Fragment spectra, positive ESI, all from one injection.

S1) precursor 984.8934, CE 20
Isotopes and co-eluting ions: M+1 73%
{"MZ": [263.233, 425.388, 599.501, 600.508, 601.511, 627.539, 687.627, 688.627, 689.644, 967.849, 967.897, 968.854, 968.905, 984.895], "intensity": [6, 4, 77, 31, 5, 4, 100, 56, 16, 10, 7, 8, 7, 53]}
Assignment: Composition C63H118NO6+; not identified further. tR 10.4 min.
Annotated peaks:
984.895 precursor
689.644 C45H85O4+
688.627 C44H82NO4+
687.627 C45H83O4+
627.539 C41H71O4+
599.501 C39H67O4+

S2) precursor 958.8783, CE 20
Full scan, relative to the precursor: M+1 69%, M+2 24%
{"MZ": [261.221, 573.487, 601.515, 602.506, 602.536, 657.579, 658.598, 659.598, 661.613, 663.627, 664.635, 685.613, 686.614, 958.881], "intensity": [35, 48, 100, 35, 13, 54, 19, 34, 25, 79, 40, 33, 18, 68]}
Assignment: triacylglycerol; TG 58:3; C61H112O6; [M+NH4]+. tR 10.4 min.
Annotated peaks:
958.881 precursor
686.614 C44H80NO4+
685.613 C45H81O4+
663.627 C43H83O4+
661.613 C43H81O4+
659.598 C43H79O4+
658.598 C39H80NO6+
657.579 C43H77O4+
602.536 C35H72NO6+
573.487 C37H65O4+
261.221 C18H29O+

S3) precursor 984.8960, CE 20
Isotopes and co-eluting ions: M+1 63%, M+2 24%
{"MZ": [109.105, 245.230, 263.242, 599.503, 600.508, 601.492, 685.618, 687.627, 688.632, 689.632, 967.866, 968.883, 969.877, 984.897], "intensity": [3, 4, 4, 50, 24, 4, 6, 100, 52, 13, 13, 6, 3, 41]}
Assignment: Composition C63H118NO6+; not identified further. Class: Glycerolipids. tR 10.4 min.
Annotated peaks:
984.897 precursor
967.866 C63H115O6+
688.632 C44H82NO4+
687.627 C45H83O4+
685.618 C45H81O4+
599.503 C39H67O4+

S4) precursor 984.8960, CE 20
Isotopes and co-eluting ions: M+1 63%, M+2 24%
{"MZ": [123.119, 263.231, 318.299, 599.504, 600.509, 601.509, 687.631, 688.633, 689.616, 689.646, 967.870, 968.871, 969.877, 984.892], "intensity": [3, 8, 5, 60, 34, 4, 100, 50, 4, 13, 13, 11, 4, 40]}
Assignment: Composition C63H118NO6+; not identified further. Class: Glycerolipids. tR 10.4 min.
Annotated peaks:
984.892 precursor
968.871 C62H114NO6+
967.870 C63H115O6+
689.646 C45H85O4+
689.616 C44H81O5+
688.633 C44H82NO4+
687.631 C45H83O4+
599.504 C39H67O4+
318.299 C18H40NO3+

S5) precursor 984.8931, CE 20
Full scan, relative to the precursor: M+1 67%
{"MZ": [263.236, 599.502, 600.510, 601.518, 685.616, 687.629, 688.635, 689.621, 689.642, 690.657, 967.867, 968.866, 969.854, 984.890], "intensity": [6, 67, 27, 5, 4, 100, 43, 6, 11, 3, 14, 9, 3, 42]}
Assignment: [M+NH4]+ of TG 60:4, C63H114O6 (rule-based lipid annotation). tR 10.5 min.
Annotated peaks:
984.890 precursor
968.866 C62H114NO6+
967.867 C63H115O6+
689.642 C45H85O4+
687.629 C45H83O4+
685.616 C45H81O4+
601.518 C39H69O4+
599.502 C39H67O4+

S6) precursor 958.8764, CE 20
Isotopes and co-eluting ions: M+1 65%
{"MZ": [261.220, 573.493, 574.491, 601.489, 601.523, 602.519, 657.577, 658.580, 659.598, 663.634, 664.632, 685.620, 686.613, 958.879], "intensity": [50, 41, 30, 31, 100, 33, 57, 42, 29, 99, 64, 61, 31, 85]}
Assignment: Composition C61H116NO6+; not identified further. Class: Glycerolipids. tR 10.5 min.
Annotated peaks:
958.879 precursor
686.613 C44H80NO4+
685.620 C45H81O4+
664.632 C42H82NO4+
663.634 C43H83O4+
659.598 C43H79O4+
658.580 C42H76NO4+
602.519 C38H68NO4+
601.523 C39H69O4+
573.493 C37H65O4+

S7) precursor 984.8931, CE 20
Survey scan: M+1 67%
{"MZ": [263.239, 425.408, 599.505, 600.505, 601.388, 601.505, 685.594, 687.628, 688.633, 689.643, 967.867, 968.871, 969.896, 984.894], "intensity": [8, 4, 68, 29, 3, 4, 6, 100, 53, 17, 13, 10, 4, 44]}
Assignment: Composition C63H118NO6+; not identified further. Class: Glycerolipids. tR 10.5 min.
Annotated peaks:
984.894 precursor
968.871 C62H114NO6+
967.867 C63H115O6+
689.643 C45H85O4+
688.633 C44H82NO4+
687.628 C45H83O4+
599.505 C39H67O4+
263.239 C18H31O+

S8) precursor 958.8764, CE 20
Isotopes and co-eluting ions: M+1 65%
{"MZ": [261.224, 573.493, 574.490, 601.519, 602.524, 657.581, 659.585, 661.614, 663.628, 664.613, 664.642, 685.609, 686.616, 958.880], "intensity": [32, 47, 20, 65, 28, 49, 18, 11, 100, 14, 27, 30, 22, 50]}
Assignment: Composition C61H116NO6+; not identified further. tR 10.5 min.
Annotated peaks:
958.880 precursor
686.616 C44H80NO4+
663.628 C43H83O4+
661.614 C43H81O4+
657.581 C43H77O4+
601.519 C39H69O4+
574.490 C36H64NO4+
573.493 C37H65O4+
261.224 C18H29O+

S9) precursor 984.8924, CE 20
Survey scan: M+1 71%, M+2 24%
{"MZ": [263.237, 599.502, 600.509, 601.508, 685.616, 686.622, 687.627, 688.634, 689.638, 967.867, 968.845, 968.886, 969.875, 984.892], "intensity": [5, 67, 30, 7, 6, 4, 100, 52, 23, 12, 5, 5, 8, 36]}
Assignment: Composition C63H118NO6+; not identified further. Class: Glycerolipids. tR 10.5 min.
Annotated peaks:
984.892 precursor
967.867 C63H115O6+
687.627 C45H83O4+
685.616 C45H81O4+
599.502 C39H67O4+
263.237 C18H31O+

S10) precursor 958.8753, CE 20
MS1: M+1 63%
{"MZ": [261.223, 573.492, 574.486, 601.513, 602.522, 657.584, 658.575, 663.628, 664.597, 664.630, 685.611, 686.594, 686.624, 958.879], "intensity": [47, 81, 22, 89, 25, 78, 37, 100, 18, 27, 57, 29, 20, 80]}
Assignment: Composition C61H116NO6+; not identified further. Class: Glycerolipids. tR 10.5 min.
Annotated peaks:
958.879 precursor
685.611 C45H81O4+
663.628 C43H83O4+
658.575 C42H76NO4+
657.584 C43H77O4+
602.522 C38H68NO4+
574.486 C36H64NO4+
573.492 C37H65O4+
261.223 C18H29O+

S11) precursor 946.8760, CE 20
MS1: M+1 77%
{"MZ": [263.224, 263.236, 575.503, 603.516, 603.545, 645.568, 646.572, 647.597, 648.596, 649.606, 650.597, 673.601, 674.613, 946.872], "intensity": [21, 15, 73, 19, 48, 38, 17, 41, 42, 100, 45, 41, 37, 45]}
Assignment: Composition C60H116NO6+; not identified further. tR 10.5 min.
Annotated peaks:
674.613 C43H80NO4+
648.596 C41H78NO4+
647.597 C42H79O4+
575.503 C37H67O4+
263.236 C18H31O+
263.224 C14H31O4+

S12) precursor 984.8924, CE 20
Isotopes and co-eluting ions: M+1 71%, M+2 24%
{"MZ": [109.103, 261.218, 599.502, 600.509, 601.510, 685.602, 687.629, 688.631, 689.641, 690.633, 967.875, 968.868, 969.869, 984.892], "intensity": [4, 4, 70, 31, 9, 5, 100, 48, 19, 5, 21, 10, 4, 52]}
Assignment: Composition C63H118NO6+; not identified further. Class: Glycerolipids. tR 10.5 min.
Annotated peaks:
984.892 precursor
968.868 C62H114NO6+
967.875 C63H115O6+
689.641 C45H85O4+
687.629 C45H83O4+
599.502 C39H67O4+

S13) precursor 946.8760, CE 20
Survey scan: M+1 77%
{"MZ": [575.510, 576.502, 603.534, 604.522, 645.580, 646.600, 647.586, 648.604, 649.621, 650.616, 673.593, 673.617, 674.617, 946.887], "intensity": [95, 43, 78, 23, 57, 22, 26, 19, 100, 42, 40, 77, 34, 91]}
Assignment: Composition C60H116NO6+; not identified further. Class: Glycerolipids. tR 10.5 min.
Annotated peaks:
946.887 precursor
673.617 C44H81O4+
650.616 C41H80NO4+
649.621 C42H81O4+
646.600 C38H80NO6+
645.580 C42H77O4+
603.534 C39H71O4+
576.502 C36H66NO4+
575.510 C37H67O4+

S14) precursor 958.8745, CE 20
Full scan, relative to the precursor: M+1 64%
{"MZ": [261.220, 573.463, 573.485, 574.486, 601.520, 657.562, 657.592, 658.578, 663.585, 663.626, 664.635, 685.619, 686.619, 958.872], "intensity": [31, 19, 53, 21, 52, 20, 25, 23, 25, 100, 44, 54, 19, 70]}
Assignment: Formula only (level 4): ion C61H116NO6+; adduct uncertain. tR 10.5 min.
Annotated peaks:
685.619 C45H81O4+
663.626 C43H83O4+
658.578 C42H76NO4+
601.520 C39H69O4+

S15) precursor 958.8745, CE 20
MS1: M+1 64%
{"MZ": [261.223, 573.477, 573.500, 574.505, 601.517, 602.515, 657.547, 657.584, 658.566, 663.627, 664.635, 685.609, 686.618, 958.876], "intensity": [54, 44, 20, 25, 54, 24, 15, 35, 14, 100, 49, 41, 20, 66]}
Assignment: Composition C61H116NO6+; not identified further. tR 10.5 min.
Annotated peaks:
958.876 precursor
663.627 C43H83O4+
657.584 C43H77O4+
602.515 C38H68NO4+
601.517 C39H69O4+
574.505 C33H68NO6+
261.223 C18H29O+

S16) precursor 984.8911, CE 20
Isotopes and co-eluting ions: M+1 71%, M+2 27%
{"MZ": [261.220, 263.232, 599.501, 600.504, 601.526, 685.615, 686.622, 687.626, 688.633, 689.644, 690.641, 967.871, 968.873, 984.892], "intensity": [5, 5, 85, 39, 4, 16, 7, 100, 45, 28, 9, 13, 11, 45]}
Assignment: Composition C63H118NO6+; not identified further. tR 10.5 min.
Annotated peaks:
984.892 precursor
968.873 C62H114NO6+
967.871 C63H115O6+
689.644 C45H85O4+
688.633 C44H82NO4+
687.626 C45H83O4+
685.615 C45H81O4+
601.526 C39H69O4+
599.501 C39H67O4+

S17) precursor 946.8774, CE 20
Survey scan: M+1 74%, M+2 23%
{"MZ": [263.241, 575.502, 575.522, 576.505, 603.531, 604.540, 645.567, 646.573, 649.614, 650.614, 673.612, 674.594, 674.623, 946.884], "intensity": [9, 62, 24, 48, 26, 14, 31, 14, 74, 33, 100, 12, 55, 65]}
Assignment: Composition C60H116NO6+; not identified further. Class: Glycerolipids. tR 10.5 min.
Annotated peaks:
946.884 precursor
673.612 C44H81O4+
650.614 C41H80NO4+
649.614 C42H81O4+
576.505 C36H66NO4+
575.502 C37H67O4+

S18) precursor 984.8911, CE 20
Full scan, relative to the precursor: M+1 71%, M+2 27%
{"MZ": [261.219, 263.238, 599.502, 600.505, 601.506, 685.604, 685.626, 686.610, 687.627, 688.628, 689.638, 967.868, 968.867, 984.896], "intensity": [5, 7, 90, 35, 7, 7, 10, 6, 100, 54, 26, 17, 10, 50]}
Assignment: Composition C63H118NO6+; not identified further. Class: Glycerolipids. tR 10.5 min.
Annotated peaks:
984.896 precursor
968.867 C62H114NO6+
967.868 C63H115O6+
688.628 C44H82NO4+
687.627 C45H83O4+
686.610 C44H80NO4+
599.502 C39H67O4+
263.238 C18H31O+

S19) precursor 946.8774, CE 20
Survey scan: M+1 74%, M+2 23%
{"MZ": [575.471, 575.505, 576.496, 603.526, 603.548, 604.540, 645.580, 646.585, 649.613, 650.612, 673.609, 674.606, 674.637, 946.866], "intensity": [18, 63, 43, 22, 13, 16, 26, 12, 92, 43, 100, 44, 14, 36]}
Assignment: Composition C60H116NO6+; not identified further. Class: Glycerolipids. tR 10.5 min.
Annotated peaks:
674.637 C40H84NO6+
674.606 C43H80NO4+
650.612 C41H80NO4+
649.613 C42H81O4+
645.580 C42H77O4+
576.496 C36H66NO4+
575.505 C37H67O4+

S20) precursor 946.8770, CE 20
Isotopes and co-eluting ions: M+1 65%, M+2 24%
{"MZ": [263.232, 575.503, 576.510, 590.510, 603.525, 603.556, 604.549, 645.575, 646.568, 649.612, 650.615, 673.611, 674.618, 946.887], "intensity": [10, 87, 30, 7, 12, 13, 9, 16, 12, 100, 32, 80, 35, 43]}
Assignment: Composition C60H116NO6+; not identified further. Class: Glycerolipids. tR 10.5 min.
Annotated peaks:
946.887 precursor
673.611 C44H81O4+
649.612 C42H81O4+
604.549 C35H74NO6+
603.556 C36H75O6+
575.503 C37H67O4+

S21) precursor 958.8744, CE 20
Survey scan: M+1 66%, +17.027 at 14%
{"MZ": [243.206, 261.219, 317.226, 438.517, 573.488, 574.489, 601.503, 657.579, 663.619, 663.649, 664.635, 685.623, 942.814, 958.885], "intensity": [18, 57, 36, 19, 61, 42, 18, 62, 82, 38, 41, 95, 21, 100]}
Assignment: Composition C61H116NO6+; not identified further. Class: Glycerolipids. tR 10.5 min.
Annotated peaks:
958.885 precursor
657.579 C43H77O4+
574.489 C36H64NO4+
573.488 C37H65O4+
317.226 C24H29+

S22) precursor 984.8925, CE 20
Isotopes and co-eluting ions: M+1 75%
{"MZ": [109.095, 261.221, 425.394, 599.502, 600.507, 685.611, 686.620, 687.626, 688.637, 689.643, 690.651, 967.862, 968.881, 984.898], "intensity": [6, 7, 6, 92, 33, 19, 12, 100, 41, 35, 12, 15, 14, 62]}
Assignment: triacylglycerol; TG 60:4; C63H114O6; [M+NH4]+. tR 10.5 min.
Annotated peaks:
984.898 precursor
689.643 C45H85O4+
687.626 C45H83O4+
685.611 C45H81O4+
599.502 C39H67O4+
261.221 C18H29O+

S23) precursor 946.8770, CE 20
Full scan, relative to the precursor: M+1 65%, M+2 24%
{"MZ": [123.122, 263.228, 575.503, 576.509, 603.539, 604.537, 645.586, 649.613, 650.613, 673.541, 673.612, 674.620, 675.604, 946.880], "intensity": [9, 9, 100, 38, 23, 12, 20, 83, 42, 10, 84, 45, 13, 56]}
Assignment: Composition C60H116NO6+; not identified further. tR 10.5 min.
Annotated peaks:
946.880 precursor
673.612 C44H81O4+
650.613 C41H80NO4+
649.613 C42H81O4+
645.586 C42H77O4+
604.537 C38H70NO4+
603.539 C39H71O4+
575.503 C37H67O4+

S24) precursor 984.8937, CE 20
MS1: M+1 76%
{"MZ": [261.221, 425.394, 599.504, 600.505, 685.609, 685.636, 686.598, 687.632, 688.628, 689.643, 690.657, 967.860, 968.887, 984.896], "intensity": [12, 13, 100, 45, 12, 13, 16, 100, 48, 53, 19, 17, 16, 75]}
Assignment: Composition C63H118NO6+; not identified further. Class: Glycerolipids. tR 10.6 min.
Annotated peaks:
984.896 precursor
689.643 C45H85O4+
688.628 C44H82NO4+
687.632 C45H83O4+
685.636 C42H85O6+
599.504 C39H67O4+
261.221 C18H29O+

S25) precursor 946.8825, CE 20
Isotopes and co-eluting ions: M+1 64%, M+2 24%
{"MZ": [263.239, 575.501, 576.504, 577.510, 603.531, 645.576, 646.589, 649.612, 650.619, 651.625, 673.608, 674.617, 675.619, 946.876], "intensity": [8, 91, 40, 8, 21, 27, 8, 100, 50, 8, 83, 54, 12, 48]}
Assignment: Composition C60H116NO6+; not identified further. Class: Glycerolipids. tR 10.6 min.
Annotated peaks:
946.876 precursor
674.617 C43H80NO4+
649.612 C42H81O4+
263.239 C18H31O+

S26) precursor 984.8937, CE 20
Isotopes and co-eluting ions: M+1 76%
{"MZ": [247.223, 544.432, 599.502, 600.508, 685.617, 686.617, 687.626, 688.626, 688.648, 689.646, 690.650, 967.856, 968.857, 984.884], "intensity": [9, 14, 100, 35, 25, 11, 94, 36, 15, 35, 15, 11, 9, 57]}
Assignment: Formula only (level 4): ion C63H118NO6+; adduct uncertain. tR 10.6 min.
Annotated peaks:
689.646 C45H85O4+
688.648 C41H86NO6+
688.626 C44H82NO4+
687.626 C45H83O4+
686.617 C44H80NO4+
685.617 C45H81O4+
599.502 C39H67O4+

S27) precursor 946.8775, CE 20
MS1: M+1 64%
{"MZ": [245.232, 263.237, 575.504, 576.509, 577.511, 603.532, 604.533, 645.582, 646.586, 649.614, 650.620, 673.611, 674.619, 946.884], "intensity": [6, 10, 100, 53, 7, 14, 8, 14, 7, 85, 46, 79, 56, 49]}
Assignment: triacylglycerol; TG 57:2; C60H112O6; [M+NH4]+. tR 10.6 min.
Annotated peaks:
946.884 precursor
673.611 C44H81O4+
649.614 C42H81O4+
646.586 C41H76NO4+
645.582 C42H77O4+
604.533 C38H70NO4+
575.504 C37H67O4+
263.237 C18H31O+

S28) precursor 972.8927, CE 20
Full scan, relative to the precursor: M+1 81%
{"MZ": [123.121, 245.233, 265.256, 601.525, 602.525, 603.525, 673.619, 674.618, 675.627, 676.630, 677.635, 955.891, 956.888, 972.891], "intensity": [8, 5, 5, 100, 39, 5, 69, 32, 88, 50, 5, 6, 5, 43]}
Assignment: Composition C62H118NO6+; not identified further. Class: Glycerolipids. tR 10.6 min.
Annotated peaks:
972.891 precursor
676.630 C43H82NO4+
675.627 C44H83O4+
673.619 C44H81O4+
601.525 C39H69O4+
265.256 C18H33O+

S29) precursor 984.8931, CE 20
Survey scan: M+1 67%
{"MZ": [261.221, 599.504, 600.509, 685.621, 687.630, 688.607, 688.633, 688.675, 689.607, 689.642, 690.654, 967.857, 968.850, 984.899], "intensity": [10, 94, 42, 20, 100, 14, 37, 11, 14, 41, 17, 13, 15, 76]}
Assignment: Lipid: TG 60:4 (C63H114O6, [M+NH4]+). tR 10.6 min.
Annotated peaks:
984.899 precursor
689.642 C45H85O4+
689.607 C44H81O5+
687.630 C45H83O4+
685.621 C45H81O4+
599.504 C39H67O4+
261.221 C18H29O+

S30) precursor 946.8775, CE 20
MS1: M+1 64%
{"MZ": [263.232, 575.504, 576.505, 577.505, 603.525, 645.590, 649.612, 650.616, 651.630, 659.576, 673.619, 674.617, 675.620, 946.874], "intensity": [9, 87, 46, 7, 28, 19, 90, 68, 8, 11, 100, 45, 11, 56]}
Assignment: The ion is best explained as C60H116NO6+. tR 10.6 min.
Annotated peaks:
946.874 precursor
674.617 C43H80NO4+
673.619 C44H81O4+
651.630 C42H83O4+
650.616 C41H80NO4+
649.612 C42H81O4+
645.590 C42H77O4+
576.505 C36H66NO4+
575.504 C37H67O4+

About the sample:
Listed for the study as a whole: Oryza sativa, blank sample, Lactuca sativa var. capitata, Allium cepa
Instrument: Waters Xevo G2 Q-Tof
This injection: biomaterial provider: National BioResource Project; strain: B01167; tissue: seed; organism: Glycine soja
Data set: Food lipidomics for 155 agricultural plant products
